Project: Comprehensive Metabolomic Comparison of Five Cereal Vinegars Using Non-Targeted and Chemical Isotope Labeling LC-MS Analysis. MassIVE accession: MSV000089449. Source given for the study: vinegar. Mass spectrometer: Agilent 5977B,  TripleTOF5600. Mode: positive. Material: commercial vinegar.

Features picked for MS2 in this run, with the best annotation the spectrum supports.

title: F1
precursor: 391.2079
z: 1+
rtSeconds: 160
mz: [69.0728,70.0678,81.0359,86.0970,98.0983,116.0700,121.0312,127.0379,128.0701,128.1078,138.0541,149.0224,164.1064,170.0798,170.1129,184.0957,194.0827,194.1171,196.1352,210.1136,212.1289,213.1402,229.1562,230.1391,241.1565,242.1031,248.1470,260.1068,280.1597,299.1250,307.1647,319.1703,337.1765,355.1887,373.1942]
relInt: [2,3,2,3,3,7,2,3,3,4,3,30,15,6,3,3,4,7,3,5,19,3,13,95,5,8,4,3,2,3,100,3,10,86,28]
assignment: [null,null,null,null,null,"C5H10NO2+",null,null,null,"C7H14NO+",null,null,"C10H14NO+",null,null,null,"C10H12NO3+","C11H16NO2+",null,"C11H16NO3+","C11H18NO3+",null,"C11H21N2O3+","C11H20NO4+","C12H21N2O3+","C11H16NO5+",null,null,null,null,"C16H23N2O4+ (loss of CH8O4)",null,"C17H25N2O5+ (loss of 3 H2O)","C17H27N2O6+ (loss of 2 H2O)",null]
Assignment: Ion C17H31N2O8+, likely [M+H]+ of C17H30N2O8; structure open.
Candidates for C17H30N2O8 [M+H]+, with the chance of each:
- CC(C)CC(NCC(=O)C(O)C(O)C(O)CO)C(=O)N1CCCC1C(=O)O (in silico), p=0.15
- not listed, p=0.85

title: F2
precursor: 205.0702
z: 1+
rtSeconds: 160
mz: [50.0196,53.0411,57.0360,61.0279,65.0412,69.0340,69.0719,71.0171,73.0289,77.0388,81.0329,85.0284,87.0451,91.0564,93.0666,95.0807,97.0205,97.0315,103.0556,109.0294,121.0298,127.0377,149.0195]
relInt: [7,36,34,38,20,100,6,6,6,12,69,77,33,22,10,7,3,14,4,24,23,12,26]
assignment: [null,null,null,"C2H5O2+",null,"C4H5O+",null,null,"C3H5O2+","C6H5+","C5H5O+","C4H5O2+","C4H7O2+",null,null,null,null,null,null,"C6H5O2+ (loss of C2H8O4)","C7H5O2+ (loss of CH8O4)",null,null]
Assignment: The ion is C8H13O6+.

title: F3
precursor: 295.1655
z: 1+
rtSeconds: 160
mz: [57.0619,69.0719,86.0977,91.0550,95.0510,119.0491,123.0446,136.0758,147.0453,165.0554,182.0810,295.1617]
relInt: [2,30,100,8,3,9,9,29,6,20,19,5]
assignment: [null,null,"C5H12N+","C7H7+",null,"C8H7O+","C7H7O2+","C8H10NO+","C9H7O2+","C9H9O3+","C9H12NO3+",null]
Assignment: The ion is C15H23N2O4+.

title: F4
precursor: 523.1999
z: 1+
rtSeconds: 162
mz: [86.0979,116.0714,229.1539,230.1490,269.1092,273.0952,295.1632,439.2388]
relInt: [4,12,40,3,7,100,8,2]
assignment: [null,null,null,null,null,"C10H18NaO7+",null,null]
Assignment: Ion C20H36NaO14+, likely [2M+Na]+ of C10H18O7; structure open. This ion alone may not settle the call.

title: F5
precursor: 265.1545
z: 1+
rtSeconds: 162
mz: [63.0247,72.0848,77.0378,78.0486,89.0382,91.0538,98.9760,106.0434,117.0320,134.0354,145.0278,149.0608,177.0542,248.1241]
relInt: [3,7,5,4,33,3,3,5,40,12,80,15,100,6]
assignment: [null,null,null,null,"C7H5+","C7H7+ benzyl/tropylium",null,null,null,"C8H6O2+•","C9H5O2+","C9H9O2+","C10H9O3+ feruloyl acylium",null]
Assignment: Level 2: Feruloylputrescine | C14H20N2O3 | [M+H]+ | COc1cc(C=CC(=O)NCCCCN)ccc1O
